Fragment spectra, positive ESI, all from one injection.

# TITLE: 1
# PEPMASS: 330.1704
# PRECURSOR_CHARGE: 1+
77.040(11) 79.054(7)(C6H7+) 91.055(25)(C7H7+) 103.056(14)
105.071(87) 107.049(78)(C7H7O+) 115.056(9) 119.050(6)
121.065(31)(C8H9O+) 131.049(6) 131.086(13) 133.065(100)(C9H9O+)
145.065(19)(C10H9O+) 147.081(14)(C10H11O+) 159.080(22)(C11H11O+) 163.077(54)(C10H11O2+)
171.085(10) 177.092(7) 178.078(8) 189.091(27)(C12H13O2+)
236.081(6) 313.329(10)
Annotation: Formula C19H20O4, ion [M+NH4]+. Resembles 2,2`-{Methylenebis[(4,1-phenylene)oxymethylene]}bis(oxirane) (c1cc(OCC2CO2)ccc1Cc1ccc(OCC2CO2)cc1) but not peak for peak; possibly an isomer. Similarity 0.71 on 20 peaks. Observed at 593 s.

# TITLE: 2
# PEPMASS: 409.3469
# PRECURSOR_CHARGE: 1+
55.055(5)(C4H7+) 69.071(11)(C5H9+) 81.070(12)(C6H9+) 83.086(10)(C6H11+)
95.086(17)(C7H11+) 97.101(10)(C7H13+) 107.086(7)(C8H11+) 109.101(16)(C8H13+)
121.064(100)(C8H9O+) 123.116(6)(C9H15+) 135.079(6) 135.116(13)(C10H15+)
147.080(14)(C10H11O+) 149.131(7)(C11H17+) 159.079(5) 161.095(7)
163.146(12) 173.095(8)(C12H13O+) 177.162(9) 275.271(6)
311.236(6)(C22H31O+ (loss of C7H14)) 409.342(22)
Annotation: C29H45O+; most likely C29H44O as [M+H]+. No structure assigned. Observed at 601 s.
Possible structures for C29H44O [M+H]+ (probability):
  C=C(C)C(CC)CCC(C)C1CCC2C3CCC4=CC(=O)C=CC4(C)C3CCC12C (in silico) (14%)
  other (86%)

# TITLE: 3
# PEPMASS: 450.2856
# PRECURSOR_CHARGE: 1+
60.087(11) 71.090(4) 91.056(6) 105.070(12)(C8H9+)
107.049(27)(C7H7O+) 119.085(10)(C9H11+) 121.068(11) 121.099(10)
133.066(100)(C9H9O+) 135.081(5)(C9H11O+) 145.068(11) 147.080(50)(C10H11O+)
163.076(9)(C10H11O2+) 165.093(13) 181.086(30)(C10H13O3+) 223.132(16)(C13H19O3+)
283.269(5) 343.011(6) 355.160(6) 373.195(12)
391.203(18) 433.247(9)
Annotation: C25H40NO6+; most likely C25H36O6 as [M+NH4]+. No structure assigned. Likely class: Benzene and substituted derivatives. Observed at 599 s.

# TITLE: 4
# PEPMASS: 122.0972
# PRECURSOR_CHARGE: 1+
41.041(3) 50.020(1) 51.025(5) 53.040(8)(C4H5+ (loss of C4H7N))
65.039(5)(C5H5+ (loss of C3H7N)) 66.048(4) 67.043(2) 67.058(1)
77.039(31)(C6H5+ (loss of C2H7N)) 78.035(4)(C5H4N+ (loss of C3H8)) 79.055(37)(C6H7+ (loss of C2H5N)) 80.050(5)(C5H6N+ (loss of C3H6))
81.056(1) 81.070(5)(C6H9+ (loss of C2H3N)) 92.050(3)(C6H6N+ (loss of C2H6)) 93.060(4)
94.065(4)(C6H8N+ (loss of C2H4)) 105.053(1) 106.065(37)(C7H8N+ (loss of CH4)) 107.073(21)
120.079(8) 122.096(100)(C8H12N+ (precursor))
Annotation: C8H12N+; most likely C8H11N as [M+H]+. No structure assigned. Observed at 593 s.
Possible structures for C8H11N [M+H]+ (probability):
  2,4,6-Trimethylpyridine, Cc1cc(C)nc(C)c1 (28%)
  2,3,6-trimethylpyridine, Cc1ccc(C)c(C)n1 (6%)
  2,3,5-Trimethylpyridine, Cc1cnc(C)c(C)c1 (4%)
  other (62%)

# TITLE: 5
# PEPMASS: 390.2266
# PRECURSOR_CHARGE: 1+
79.055(3) 91.056(9) 105.070(28)(C8H9+) 107.050(38)(C7H7O+)
111.043(6)(C6H7O2+) 119.087(6)(C9H11+) 121.064(19)(C8H9O+) 131.048(4)(C9H7O+)
133.065(100)(C9H9O+) 135.080(9)(C9H11O+) 145.066(11)(C10H9O+) 147.080(35)(C10H11O+)
155.068(7) 159.081(5)(C11H11O+) 163.076(35)(C10H11O2+) 165.091(7)(C10H13O2+)
173.081(20)(C8H13O4+) 181.085(21)(C10H13O3+) 207.102(5)(C12H15O3+) 223.132(5)(C13H19O3+)
239.108(4) 373.187(28)
Annotation: The ion is C22H32NO5+. Observed at 598 s.

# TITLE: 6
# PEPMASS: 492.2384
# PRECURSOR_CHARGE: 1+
91.057(8) 105.071(25)(C8H9+) 107.049(27)(C7H7O+) 115.057(8)
121.066(20)(C8H9O+) 131.087(9)(C10H11+) 133.065(46)(C9H9O+) 145.067(25)(C10H9O+)
147.080(14)(C10H11O+) 159.080(17)(C11H11O+) 163.077(52)(C10H11O2+) 171.079(8)
189.094(22) 207.101(8)(C12H15O3+) 221.101(10)(C9H17O6+) 251.049(8)
277.125(12)(C19H17O2+) 325.146(26) 363.173(11)(C27H23O+) 419.225(14)(C27H31O4+ (loss of C2H3NO2))
475.299(12) 492.238(100)(C29H34NO6+ (precursor))
Annotation: The ion is C29H34NO6+. Observed at 593 s.

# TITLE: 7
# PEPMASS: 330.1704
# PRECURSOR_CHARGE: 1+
77.040(11)(C6H5+) 79.057(10) 91.057(30) 103.055(15)(C8H7+)
105.071(99) 107.050(68)(C7H7O+) 115.056(19)(C9H7+) 117.070(7)(C9H9+)
119.049(7) 121.065(46)(C8H9O+) 131.050(15) 133.066(100)(C9H9O+)
141.072(8)(C11H9+) 145.063(15) 147.082(14)(C10H11O+) 159.081(22)(C11H11O+)
163.077(67)(C10H11O2+) 171.083(12) 177.094(18) 181.071(9)
189.091(22)(C12H13O2+) 330.174(12)(C19H24NO4+ (precursor))
Annotation: Level 3: C19H20O4 | [M+NH4]+ | 2,2`-{Methylenebis[(4,1-phenylene)oxymethylene]}bis(oxirane) or isomer | c1cc(OCC2CO2)ccc1Cc1ccc(OCC2CO2)cc1. Observed at 597 s.

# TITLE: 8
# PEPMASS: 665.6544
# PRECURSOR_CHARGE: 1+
100.115(5) 105.071(3) 131.086(3) 364.354(7)
366.372(4)(C24H48NO+) 381.385(20)(C24H49N2O+) 383.397(29) 384.324(15)
384.345(5)(C23H46NO3+) 401.346(11) 401.364(3) 647.559(6)
647.642(100)(C42H83N2O2+ (loss of H2O)) 665.658(38)(C42H85N2O3+ (precursor))
Annotation: C42H85N2O3+; most likely C42H84N2O3 as [M+H]+. No structure assigned. Likely class: Fatty Acyls. Observed at 598 s.
Possible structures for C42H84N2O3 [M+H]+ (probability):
  CCCCCCCCCCCCCCCCCC(=O)NCCCCCCNC(=O)CCCCCCCCCCC(O)CCCCCC (in silico) (16%)
  CCCCCCCCCCCCCCCCCC(=O)NCCCCCCNC(=O)CC(O)CCCCCCCCCCCCCCC (in silico) (4%)
  other (80%)

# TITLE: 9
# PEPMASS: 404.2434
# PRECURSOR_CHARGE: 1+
75.043(7)(C3H7O2+) 91.056(20)(C7H7+) 93.074(7) 105.071(54)(C8H9+)
107.051(60)(C7H7O+) 109.065(11)(C7H9O+) 119.086(19)(C9H11+) 121.062(20)
131.107(14)(C7H15O2+) 133.067(83)(C9H9O+) 135.082(8)(C9H11O+) 145.058(10)
147.083(72) 159.086(6) 163.077(100)(C10H11O2+) 173.096(9)(C12H13O+)
181.084(18) 219.134(15) 239.107(16) 263.171(8)
331.149(6) 387.214(10)(C23H31O5+ (loss of NH3))
Annotation: The ion is C23H34NO5+. Observed at 601 s.

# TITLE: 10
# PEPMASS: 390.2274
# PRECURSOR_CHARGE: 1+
77.040(5)(C6H5+) 91.056(12)(C7H7+) 105.072(29) 107.050(45)(C7H7O+)
111.044(6)(C6H7O2+) 119.087(8)(C9H11+) 121.066(16)(C8H9O+) 131.051(5)
133.065(100)(C9H9O+) 135.080(10)(C9H11O+) 145.065(16)(C10H9O+) 147.082(37)(C10H11O+)
155.069(10) 159.083(4) 163.076(35)(C10H11O2+) 165.092(6)(C10H13O2+)
173.081(20)(C8H13O4+) 181.086(18)(C10H13O3+) 207.098(5) 249.151(5)(C15H21O3+)
331.150(5) 373.185(25)
Annotation: The ion is C22H32NO5+. Observed at 593 s.

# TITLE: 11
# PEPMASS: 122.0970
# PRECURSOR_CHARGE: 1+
41.041(3) 42.039(1) 51.027(3) 53.040(7)(C4H5+ (loss of C4H7N))
65.039(4)(C5H5+ (loss of C3H7N)) 66.050(3) 67.056(1) 77.040(33)(C6H5+ (loss of C2H7N))
78.034(5)(C5H4N+ (loss of C3H8)) 79.055(46)(C6H7+ (loss of C2H5N)) 80.051(6)(C5H6N+ (loss of C3H6)) 81.070(6)(C6H9+ (loss of C2H3N))
89.039(1) 91.058(1) 92.050(5)(C6H6N+ (loss of C2H6)) 94.065(3)(C6H8N+ (loss of C2H4))
104.048(2) 105.073(2) 106.065(40)(C7H8N+ (loss of CH4)) 107.073(19)
120.080(11) 122.096(100)(C8H12N+ (precursor))
Annotation: C8H12N+; most likely C8H11N as [M+H]+. No structure assigned. Likely class: Pyridines and derivatives. Observed at 595 s.
Possible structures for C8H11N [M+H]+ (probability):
  2,4,6-Trimethylpyridine, Cc1cc(C)nc(C)c1 (28%)
  2,3,6-trimethylpyridine, Cc1ccc(C)c(C)n1 (6%)
  2,3,5-Trimethylpyridine, Cc1cnc(C)c(C)c1 (4%)
  other (62%)

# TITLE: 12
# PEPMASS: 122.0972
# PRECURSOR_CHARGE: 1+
41.042(3) 42.038(1) 51.026(2) 53.042(5)
65.041(4) 66.048(4) 67.043(1) 67.054(1)
77.040(31)(C6H5+ (loss of C2H7N)) 78.037(2) 79.056(36)(C6H7+ (loss of C2H5N)) 80.050(3)(C5H6N+ (loss of C3H6))
80.062(1) 81.073(6) 82.067(1) 92.050(3)(C6H6N+ (loss of C2H6))
94.065(4)(C6H8N+ (loss of C2H4)) 105.061(4) 106.066(27)(C7H8N+ (loss of CH4)) 107.074(15)
120.081(15) 122.098(100)(C8H12N+ (precursor))
Annotation: C8H12N+; most likely C8H11N as [M+H]+. No structure assigned. Likely class: Pyridines and derivatives. Observed at 597 s.
Possible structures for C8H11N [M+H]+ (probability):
  2,4,6-Trimethylpyridine, Cc1cc(C)nc(C)c1 (28%)
  2,3,6-trimethylpyridine, Cc1ccc(C)c(C)n1 (6%)
  2,3,5-Trimethylpyridine, Cc1cnc(C)c(C)c1 (4%)
  other (62%)

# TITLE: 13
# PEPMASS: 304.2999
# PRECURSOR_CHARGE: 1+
58.068(10) 91.055(61)(C7H7+) 212.236(53)(C14H30N+ (loss of C7H8)) 220.167(9)
304.300(100)(C21H38N+ (precursor))
Annotation: [M]+ of C21H38N: Benzododecinium, CCCCCCCCCCCC[N+](C)(C)Cc1ccccc1, or an isomer much like it. Observed at 601 s.
Possible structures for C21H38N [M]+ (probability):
  Benzododecinium, CCCCCCCCCCCC[N+](C)(C)Cc1ccccc1 (48%)
  other (52%)

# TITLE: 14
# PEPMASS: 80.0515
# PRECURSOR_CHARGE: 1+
50.017(6) 51.024(10)(C4H3+ (loss of CH3N)) 52.020(1) 52.032(1)
53.005(1) 53.040(29)(C4H5+ (loss of HCN)) 67.991(1) 78.035(13)
80.050(100)(C5H6N+ (precursor))
Annotation: The ion is C5H6N+. Observed at 596 s.

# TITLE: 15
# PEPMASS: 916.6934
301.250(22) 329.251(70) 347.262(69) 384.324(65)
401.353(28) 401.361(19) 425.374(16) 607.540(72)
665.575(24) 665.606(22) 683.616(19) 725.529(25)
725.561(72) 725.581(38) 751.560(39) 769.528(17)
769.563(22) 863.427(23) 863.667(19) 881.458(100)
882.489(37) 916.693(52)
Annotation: No annotation. Observed at 592 s.

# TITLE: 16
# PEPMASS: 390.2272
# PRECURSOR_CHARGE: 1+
77.040(5) 91.055(11)(C7H7+) 105.071(31)(C8H9+) 107.049(47)(C7H7O+)
109.064(5)(C7H9O+) 115.055(6)(C9H7+) 117.070(8)(C9H9+) 119.085(8)(C9H11+)
121.064(15)(C8H9O+) 131.050(5)(C9H7O+) 133.065(100)(C9H9O+) 135.079(5)
145.065(17)(C10H9O+) 147.081(37)(C10H11O+) 155.070(7)(C8H11O3+) 163.076(31)(C10H11O2+)
165.092(6)(C10H13O2+) 173.080(14) 181.086(21)(C10H13O3+) 207.103(4)(C12H15O3+)
223.133(5)(C13H19O3+) 373.187(29)
Annotation: The ion is C22H32NO5+. Observed at 595 s.

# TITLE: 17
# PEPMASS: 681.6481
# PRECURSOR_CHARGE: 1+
100.114(5) 364.359(12)(C24H46NO+) 381.384(39)(C24H49N2O+) 645.629(100)(C42H81N2O2+ (loss of 2 H2O))
663.640(28)(C42H83N2O3+ (loss of H2O)) 681.651(44)(C42H85N2O4+ (precursor))
Annotation: C42H85N2O4+; most likely C42H84N2O4 as [M+H]+. No structure assigned. Observed at 598 s.
Possible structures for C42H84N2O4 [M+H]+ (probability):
  CCCCCCC(O)CCCCCCCCCCC(=O)NCCCCCCNC(=O)CCCCCCCCCCC(O)CCCCCC (46%)
  CCCCCCCCC(O)CCCCCCCCC(=O)NCCCCCCNC(=O)CCCCCCCCC(O)CCCCCCCC (5%)
  other (49%)

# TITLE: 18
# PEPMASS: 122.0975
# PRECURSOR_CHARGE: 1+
41.043(3) 42.038(1) 51.026(3) 53.042(6)
65.041(4) 66.048(3) 67.057(3) 77.040(36)(C6H5+ (loss of C2H7N))
78.037(5) 79.055(42)(C6H7+ (loss of C2H5N)) 80.050(4)(C5H6N+ (loss of C3H6)) 80.061(2)
81.071(7)(C6H9+ (loss of C2H3N)) 91.054(2)(C7H7+ (loss of CH5N)) 92.050(4)(C6H6N+ (loss of C2H6)) 94.066(2)(C6H8N+ (loss of C2H4))
104.047(3) 105.072(2) 106.065(36)(C7H8N+ (loss of CH4)) 107.073(20)
120.081(13) 122.096(100)(C8H12N+ (precursor))
Annotation: C8H12N+; most likely C8H11N as [M+H]+. No structure assigned. Likely class: Pyridines and derivatives. Observed at 601 s.
Possible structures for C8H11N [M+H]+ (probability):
  2,4,6-Trimethylpyridine, Cc1cc(C)nc(C)c1 (28%)
  2,3,6-trimethylpyridine, Cc1ccc(C)c(C)n1 (6%)
  2,3,5-Trimethylpyridine, Cc1cnc(C)c(C)c1 (4%)
  other (62%)

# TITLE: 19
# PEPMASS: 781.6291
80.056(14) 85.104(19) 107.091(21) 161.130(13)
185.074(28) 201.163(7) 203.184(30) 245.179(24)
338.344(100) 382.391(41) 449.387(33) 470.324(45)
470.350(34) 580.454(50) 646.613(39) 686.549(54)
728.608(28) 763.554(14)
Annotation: Unknown. Observed at 592 s.

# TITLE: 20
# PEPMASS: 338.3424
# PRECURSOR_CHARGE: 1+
55.056(40) 57.071(44)(C4H9+) 67.055(35)(C5H7+) 69.071(98)(C5H9+)
71.087(36)(C5H11+) 79.055(34)(C6H7+) 81.071(67)(C6H9+) 83.086(100)(C6H11+)
93.070(49)(C7H9+) 95.086(72)(C7H11+) 97.101(77)(C7H13+) 100.076(30)(C5H10NO+)
107.086(38)(C8H11+) 109.101(43)(C8H13+) 111.116(30)(C8H15+) 114.092(32)(C6H12NO+)
121.101(51)(C9H13+) 135.117(54)(C10H15+) 149.132(35)(C11H17+) 303.304(57)(C22H39+ (loss of H2O + NH3))
321.315(65)(C22H41O+ (loss of NH3)) 338.340(96)(C22H44NO+ (precursor))
Annotation: The ion is C22H44NO+. Likely class: Fatty Acyls. Observed at 586 s.

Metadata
Source given for the study: unidentified soil organisms
Instrument: TripleTOF 5600
Study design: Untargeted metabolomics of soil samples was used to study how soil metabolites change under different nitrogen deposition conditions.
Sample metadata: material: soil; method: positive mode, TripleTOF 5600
Dataset: Nitrogen deposition soil samples
MassIVE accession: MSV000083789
